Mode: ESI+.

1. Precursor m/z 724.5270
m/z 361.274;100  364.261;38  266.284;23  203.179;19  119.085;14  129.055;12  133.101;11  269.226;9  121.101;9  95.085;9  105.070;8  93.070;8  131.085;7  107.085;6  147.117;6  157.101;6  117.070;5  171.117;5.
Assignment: The ion is C41H75NO7P+. Class: Glycerophospholipids. Confidence 1.00. RT 3373 s.
Peak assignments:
- 93.070: C7H9+
- 95.085: C7H11+
- 105.070: C8H9+
- 107.085: C8H11+
- 117.070: C9H9+
- 119.085: C9H11+
- 121.101: C9H13+
- 129.055: C6H9O3+
- 131.085: C10H11+
- 133.101: C10H13+
- 147.117: C11H15+
- 157.101: C12H13+
- 171.117: C13H15+
- 203.179: C15H23+
- 266.284: C18H36N+
- 269.226: C20H29+
- 361.274: C23H37O3+
- 364.261: C18H39NO4P+

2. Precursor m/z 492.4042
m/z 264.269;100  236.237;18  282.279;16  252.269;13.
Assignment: Tentative composition C30H54NO4+. Confidence 0.57. RT 3170 s.
Peak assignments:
- 236.237: C16H30N+
- 252.269: C17H34N+
- 264.269: C18H34N+
- 282.279: C18H36NO+

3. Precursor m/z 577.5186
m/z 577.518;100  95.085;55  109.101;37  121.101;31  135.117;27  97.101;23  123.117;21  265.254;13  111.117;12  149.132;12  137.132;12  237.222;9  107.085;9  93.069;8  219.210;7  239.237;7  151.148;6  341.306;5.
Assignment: The ion is C37H69O4+. Class: Glycerolipids. Confidence 1.00. RT 3126 s.
Peak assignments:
- 93.069: C7H9+
- 95.085: C7H11+
- 97.101: C7H13+
- 107.085: C8H11+
- 109.101: C8H13+
- 111.117: C8H15+
- 121.101: C9H13+
- 123.117: C9H15+
- 135.117: C10H15+
- 137.132: C10H17+
- 149.132: C11H17+
- 151.148: C11H19+
- 219.210: C16H27+
- 237.222: C16H29O+
- 239.237: C16H31O+
- 341.306: C21H41O3+
- 577.518: C37H69O4+ (precursor)

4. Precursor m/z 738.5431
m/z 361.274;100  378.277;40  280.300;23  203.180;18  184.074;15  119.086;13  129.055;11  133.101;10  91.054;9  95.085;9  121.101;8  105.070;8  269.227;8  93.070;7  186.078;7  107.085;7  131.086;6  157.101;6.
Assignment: The ion is C42H77NO7P+. Class: Glycerophospholipids. Confidence 1.00. RT 3470 s.
Peak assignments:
- 91.054: C7H7+
- 93.070: C7H9+
- 95.085: C7H11+
- 105.070: C8H9+
- 107.085: C8H11+
- 119.086: C9H11+
- 121.101: C9H13+
- 129.055: C6H9O3+
- 131.086: C10H11+
- 133.101: C10H13+
- 157.101: C12H13+
- 184.074: C5H15NO4P+
- 203.180: C15H23+
- 269.227: C20H29+
- 280.300: C19H38N+
- 361.274: C23H37O3+
- 378.277: C19H41NO4P+

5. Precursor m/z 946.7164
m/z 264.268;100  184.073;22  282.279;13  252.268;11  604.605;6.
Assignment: Likely formula C52H99NO13 ([M+H]+, ion C52H100NO13+). Class: Sphingolipids. Confidence 0.94. RT 3633 s.
Peak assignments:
- 184.073: C9H12O4+•
- 252.268: C17H34N+
- 264.268: C18H34N+
- 282.279: C18H36NO+

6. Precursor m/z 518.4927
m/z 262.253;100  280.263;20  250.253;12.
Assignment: The ion is C34H64NO2+. Class: Sphingolipids. Confidence 1.00. RT 3229 s.
Peak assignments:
- 250.253: C17H32N+
- 262.253: C18H32N+
- 280.263: C18H34NO+

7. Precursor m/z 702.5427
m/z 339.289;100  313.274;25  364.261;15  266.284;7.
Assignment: Likely formula C39H76NO7P ([M+H]+, ion C39H77NO7P+). Class: Glycerophospholipids. Confidence 0.98. RT 3523 s.
Peak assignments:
- 266.284: C18H36N+
- 313.274: C19H37O3+
- 339.289: C21H39O3+
- 364.261: C18H39NO4P+

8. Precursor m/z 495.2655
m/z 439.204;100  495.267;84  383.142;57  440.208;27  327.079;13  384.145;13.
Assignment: The ion is C30H40O4P+. Class: Organic phosphoric acids and derivatives. Confidence 1.00. RT 3563 s.
Peak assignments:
- 327.079: C18H16O4P+
- 383.142: C22H24O4P+
- 439.204: C26H32O4P+ (loss of C4H8)
- 495.267: C30H40O4P+ (precursor)

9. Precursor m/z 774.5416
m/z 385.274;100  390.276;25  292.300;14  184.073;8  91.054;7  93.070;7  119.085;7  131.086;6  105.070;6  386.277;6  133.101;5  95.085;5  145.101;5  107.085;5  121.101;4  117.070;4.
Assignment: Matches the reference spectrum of PE O-40:8: C45H76NO7P, ion [M+H]+. Compound class: ether phosphatidylethanolamine. RT 3357 s.
Peak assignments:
- 91.054: C7H7+
- 93.070: C7H9+
- 95.085: C7H11+
- 105.070: C8H9+
- 107.085: C8H11+
- 117.070: C9H9+
- 119.085: C9H11+
- 121.101: C9H13+
- 131.086: C10H11+
- 133.101: C10H13+
- 145.101: C11H13+
- 184.073: C5H15NO4P+
- 292.300: C20H38N+
- 385.274: C25H37O3+
- 390.276: C20H41NO4P+

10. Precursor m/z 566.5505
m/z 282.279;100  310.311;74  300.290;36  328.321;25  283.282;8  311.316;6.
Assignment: Likely formula C36H71NO3 ([M+H]+, ion C36H72NO3+). Class: Fatty Acyls. Confidence 0.99. RT 3731 s.
Possible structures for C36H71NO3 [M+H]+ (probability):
- N-hexadecanoyl-N-(2-hydroxyethyl)octadecanamide, CCCCCCCCCCCCCCCCCC(=O)N(CCO)C(=O)CCCCCCCCCCCCCCC (6%)
- CCCCCCCCCCCCCCCCCC(=O)NCCOC(=O)CCCCCCCCCCCCCCC (in silico) (3%)
- CCCCCCCCCCCCCCCCCC(=O)OCCNC(=O)CCCCCCCCCCCCCCC (in silico) (3%)
- other (88%)
Peak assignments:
- 282.279: C18H36NO+
- 300.290: C18H38NO2+
- 310.311: C20H40NO+
- 328.321: C20H42NO2+

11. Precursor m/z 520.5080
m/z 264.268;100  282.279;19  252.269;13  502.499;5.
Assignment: Fragments are those of a ceramide. Mass fits Cer 18:1;O2/16:0, C34H67NO3, as [M+H-H2O]+. RT 3186 s.
Peak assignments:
- 252.269: C17H34N+
- 264.268: C18H34N+
- 282.279: C18H36NO+
- 502.499: C34H64NO+ (loss of H2O)

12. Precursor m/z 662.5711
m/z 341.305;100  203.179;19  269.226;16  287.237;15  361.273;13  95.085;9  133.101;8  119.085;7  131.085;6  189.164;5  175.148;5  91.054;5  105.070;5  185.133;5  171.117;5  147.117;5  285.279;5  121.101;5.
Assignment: DG 18:0_20:4, C41H72O5, [M+NH4]+ (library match). (diacylglycerol). RT 3731 s.
Peak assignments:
- 91.054: C7H7+
- 95.085: C7H11+
- 105.070: C8H9+
- 119.085: C9H11+
- 121.101: C9H13+
- 131.085: C10H11+
- 133.101: C10H13+
- 147.117: C11H15+
- 171.117: C13H15+
- 175.148: C13H19+
- 185.133: C14H17+
- 189.164: C14H21+
- 203.179: C15H23+
- 269.226: C20H29+
- 285.279: C18H37O2+
- 287.237: C20H31O+
- 341.305: C21H41O3+
- 361.273: C23H37O3+

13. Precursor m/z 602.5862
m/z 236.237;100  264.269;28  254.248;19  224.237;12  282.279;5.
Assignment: The ion is C40H76NO2+. Class: Sphingolipids. Confidence 0.98. RT 3742 s.
Peak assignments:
- 224.237: C15H30N+
- 236.237: C16H30N+
- 254.248: C16H32NO+
- 264.269: C18H34N+
- 282.279: C18H36NO+

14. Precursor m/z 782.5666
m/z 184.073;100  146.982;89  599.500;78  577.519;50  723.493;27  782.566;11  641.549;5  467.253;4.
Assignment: The ion is C42H82NNaO8P+. Class: Glycerophospholipids. Confidence 0.97. RT 3524 s.
Peak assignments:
- 146.982: C2H5NaO4P+
- 467.253: C23H41NaO6P+
- 641.549: C40H74NaO4+
- 723.493: C39H73NaO8P+ (loss of C3H9N)
- 782.566: C42H82NNaO8P+ (precursor)

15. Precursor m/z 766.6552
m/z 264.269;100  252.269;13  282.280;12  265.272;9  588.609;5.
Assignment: Likely formula C46H89NO8 ([M+H-H2O]+, ion C46H88NO7+). Class: Sphingolipids. Confidence 0.99. RT 3710 s.
Peak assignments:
- 252.269: C17H34N+
- 264.269: C18H34N+
- 282.280: C18H36NO+
- 588.609: C40H78NO+

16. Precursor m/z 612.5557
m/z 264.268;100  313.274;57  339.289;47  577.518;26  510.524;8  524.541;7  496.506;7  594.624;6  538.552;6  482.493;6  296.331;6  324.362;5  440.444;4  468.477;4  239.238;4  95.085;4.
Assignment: The ion is C37H74NO5+. Class: Glycerolipids. Confidence 1.00. RT 3706 s.
Peak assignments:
- 95.085: C7H11+
- 239.238: C16H31O+
- 264.268: C18H34N+
- 296.331: C20H42N+
- 313.274: C19H37O3+
- 324.362: C22H46N+
- 339.289: C21H39O3+
- 440.444: C28H58NO2+
- 468.477: C30H62NO2+
- 482.493: C31H64NO2+
- 510.524: C33H68NO2+
- 524.541: C34H70NO2+ (loss of C3H4O3)
- 577.518: C37H69O4+ (loss of H2O + NH3)

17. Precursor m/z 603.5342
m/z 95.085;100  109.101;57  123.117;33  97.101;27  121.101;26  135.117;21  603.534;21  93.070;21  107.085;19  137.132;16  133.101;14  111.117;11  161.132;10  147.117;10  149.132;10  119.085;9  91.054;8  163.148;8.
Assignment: Likely formula C39H72O5 ([M+H-H2O]+, ion C39H71O4+). Class: Glycerolipids. Confidence 0.92. RT 3037 s.
Peak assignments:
- 91.054: C7H7+
- 93.070: C7H9+
- 95.085: C7H11+
- 97.101: C7H13+
- 107.085: C8H11+
- 109.101: C8H13+
- 111.117: C8H15+
- 119.085: C9H11+
- 121.101: C9H13+
- 123.117: C9H15+
- 133.101: C10H13+
- 135.117: C10H15+
- 137.132: C10H17+
- 147.117: C11H15+
- 149.132: C11H17+
- 161.132: C12H17+
- 163.148: C12H19+
- 603.534: C39H71O4+ (precursor)

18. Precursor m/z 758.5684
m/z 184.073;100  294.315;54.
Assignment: [M+H]+ of PC 34:2, C42H80NO8P. Confidence 0.95. RT 3525 s.
Peak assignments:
- 184.073: C5H15NO4P+
- 294.315: C20H40N+

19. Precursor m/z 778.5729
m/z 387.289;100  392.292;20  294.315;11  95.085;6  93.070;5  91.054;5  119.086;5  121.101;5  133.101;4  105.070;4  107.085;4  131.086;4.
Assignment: The ion is C45H81NO7P+. Class: Glycerophospholipids. Confidence 1.00. RT 3578 s.
Peak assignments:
- 91.054: C7H7+
- 93.070: C7H9+
- 95.085: C7H11+
- 105.070: C8H9+
- 107.085: C8H11+
- 119.086: C9H11+
- 121.101: C9H13+
- 131.086: C10H11+
- 133.101: C10H13+
- 294.315: C20H40N+
- 387.289: C25H39O3+
- 392.292: C20H43NO4P+

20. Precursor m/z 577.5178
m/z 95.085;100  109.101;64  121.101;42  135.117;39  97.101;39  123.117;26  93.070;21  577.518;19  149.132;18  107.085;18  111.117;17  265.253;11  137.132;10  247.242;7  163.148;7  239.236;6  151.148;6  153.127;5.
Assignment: The ion is C37H69O4+. Class: Glycerolipids. Confidence 1.00. RT 3426 s.
Peak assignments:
- 93.070: C7H9+
- 95.085: C7H11+
- 97.101: C7H13+
- 107.085: C8H11+
- 109.101: C8H13+
- 111.117: C8H15+
- 121.101: C9H13+
- 123.117: C9H15+
- 135.117: C10H15+
- 137.132: C10H17+
- 149.132: C11H17+
- 151.148: C11H19+
- 153.127: C10H17O+
- 163.148: C12H19+
- 239.236: C16H31O+
- 247.242: C18H31+
- 265.253: C18H33O+
- 577.518: C37H69O4+ (precursor)

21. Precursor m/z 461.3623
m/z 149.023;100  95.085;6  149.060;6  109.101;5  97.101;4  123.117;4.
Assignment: The ion is C29H49O4+. Class: Benzene and substituted derivatives. Confidence 0.98. RT 3129 s.
Peak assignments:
- 95.085: C7H11+
- 97.101: C7H13+
- 109.101: C8H13+
- 123.117: C9H15+
- 149.023: C8H5O3+
- 149.060: C9H9O2+

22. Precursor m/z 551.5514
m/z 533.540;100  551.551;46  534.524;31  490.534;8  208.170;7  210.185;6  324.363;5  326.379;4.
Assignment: The ion is C35H71N2O2+. Confidence 1.00. RT 3082 s.
Peak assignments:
- 208.170: C13H22NO+
- 210.185: C13H24NO+
- 324.363: C22H46N+
- 326.379: C22H48N+
- 490.534: C34H68N+ (loss of CH3NO2)
- 533.540: C35H69N2O+ (loss of H2O)
- 534.524: C35H68NO2+ (loss of NH3)
- 551.551: C35H71N2O2+ (precursor)

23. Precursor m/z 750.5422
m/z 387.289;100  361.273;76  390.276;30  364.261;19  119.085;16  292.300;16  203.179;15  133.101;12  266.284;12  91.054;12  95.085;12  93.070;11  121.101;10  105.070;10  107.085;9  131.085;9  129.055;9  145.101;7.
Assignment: The ion is C43H77NO7P+. Class: Glycerophospholipids. Confidence 1.00. RT 3397 s.
Peak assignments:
- 91.054: C7H7+
- 93.070: C7H9+
- 95.085: C7H11+
- 105.070: C8H9+
- 107.085: C8H11+
- 119.085: C9H11+
- 121.101: C9H13+
- 129.055: C6H9O3+
- 131.085: C10H11+
- 133.101: C10H13+
- 145.101: C11H13+
- 203.179: C15H23+
- 266.284: C18H36N+
- 292.300: C20H38N+
- 361.273: C23H37O3+
- 364.261: C18H39NO4P+
- 387.289: C25H39O3+
- 390.276: C20H41NO4P+

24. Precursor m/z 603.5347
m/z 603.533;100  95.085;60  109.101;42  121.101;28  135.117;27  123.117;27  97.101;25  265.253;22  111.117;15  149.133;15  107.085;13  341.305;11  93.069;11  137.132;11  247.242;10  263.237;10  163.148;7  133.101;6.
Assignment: Likely formula C39H72O5 ([M+H-H2O]+, ion C39H71O4+). Class: Glycerolipids. Confidence 0.90. RT 3120 s.
Peak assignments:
- 93.069: C7H9+
- 95.085: C7H11+
- 97.101: C7H13+
- 107.085: C8H11+
- 109.101: C8H13+
- 111.117: C8H15+
- 121.101: C9H13+
- 123.117: C9H15+
- 133.101: C10H13+
- 135.117: C10H15+
- 137.132: C10H17+
- 149.133: C11H17+
- 163.148: C12H19+
- 247.242: C18H31+
- 263.237: C18H31O+
- 265.253: C18H33O+
- 341.305: C21H41O3+
- 603.533: C39H71O4+ (precursor)

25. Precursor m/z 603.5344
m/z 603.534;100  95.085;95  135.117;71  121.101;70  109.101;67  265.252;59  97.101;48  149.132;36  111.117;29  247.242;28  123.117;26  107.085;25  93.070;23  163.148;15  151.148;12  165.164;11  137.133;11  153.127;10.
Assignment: Likely formula C39H72O5 ([M+H-H2O]+, ion C39H71O4+). Class: Glycerolipids. Confidence 0.96. RT 3447 s.
Peak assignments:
- 93.070: C7H9+
- 95.085: C7H11+
- 97.101: C7H13+
- 107.085: C8H11+
- 109.101: C8H13+
- 111.117: C8H15+
- 121.101: C9H13+
- 123.117: C9H15+
- 135.117: C10H15+
- 137.133: C10H17+
- 149.132: C11H17+
- 151.148: C11H19+
- 153.127: C10H17O+
- 163.148: C12H19+
- 165.164: C12H21+
- 247.242: C18H31+
- 265.252: C18H33O+
- 603.534: C39H71O4+ (precursor)

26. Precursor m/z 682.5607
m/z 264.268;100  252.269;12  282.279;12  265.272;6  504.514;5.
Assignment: Likely formula C40H77NO8 ([M+H-H2O]+, ion C40H76NO7+). Class: Sphingolipids. Confidence 0.99. RT 3183 s.
Peak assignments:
- 252.269: C17H34N+
- 264.268: C18H34N+
- 282.279: C18H36NO+
- 504.514: C34H66NO+

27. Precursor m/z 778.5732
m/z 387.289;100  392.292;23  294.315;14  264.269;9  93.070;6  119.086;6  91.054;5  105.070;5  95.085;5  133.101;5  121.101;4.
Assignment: The ion is C45H81NO7P+. Class: Glycerophospholipids. Confidence 1.00. RT 3639 s.
Peak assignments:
- 91.054: C7H7+
- 93.070: C7H9+
- 95.085: C7H11+
- 105.070: C8H9+
- 119.086: C9H11+
- 121.101: C9H13+
- 133.101: C10H13+
- 264.269: C18H34N+
- 294.315: C20H40N+
- 387.289: C25H39O3+
- 392.292: C20H43NO4P+

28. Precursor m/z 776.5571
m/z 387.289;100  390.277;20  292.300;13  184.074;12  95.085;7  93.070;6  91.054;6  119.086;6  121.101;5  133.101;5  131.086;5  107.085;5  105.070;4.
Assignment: The ion is C45H79NO7P+. Class: Glycerophospholipids. Confidence 1.00. RT 3422 s.
Peak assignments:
- 91.054: C7H7+
- 93.070: C7H9+
- 95.085: C7H11+
- 105.070: C8H9+
- 107.085: C8H11+
- 119.086: C9H11+
- 121.101: C9H13+
- 131.086: C10H11+
- 133.101: C10H13+
- 184.074: C5H15NO4P+
- 292.300: C20H38N+
- 387.289: C25H39O3+
- 390.277: C20H41NO4P+

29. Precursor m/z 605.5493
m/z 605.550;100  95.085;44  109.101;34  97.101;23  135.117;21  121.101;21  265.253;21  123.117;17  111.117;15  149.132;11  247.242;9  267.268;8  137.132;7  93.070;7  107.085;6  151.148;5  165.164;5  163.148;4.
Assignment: Likely formula C39H74O5 ([M+H-H2O]+, ion C39H73O4+). Class: Glycerolipids. Confidence 0.95. RT 3243 s.
Peak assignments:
- 93.070: C7H9+
- 95.085: C7H11+
- 97.101: C7H13+
- 107.085: C8H11+
- 109.101: C8H13+
- 111.117: C8H15+
- 121.101: C9H13+
- 123.117: C9H15+
- 135.117: C10H15+
- 137.132: C10H17+
- 149.132: C11H17+
- 151.148: C11H19+
- 163.148: C12H19+
- 165.164: C12H21+
- 247.242: C18H31+
- 265.253: C18H33O+
- 267.268: C18H35O+
- 605.550: C39H73O4+ (precursor)

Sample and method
Organism: Homo sapiens
MS platform: LTQ Orbitrap Velos
Time: 0 h
Method: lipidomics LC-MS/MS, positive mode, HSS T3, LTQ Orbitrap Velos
Treatment: mock infection (no virus)
Material: primary lung fibroblasts
Data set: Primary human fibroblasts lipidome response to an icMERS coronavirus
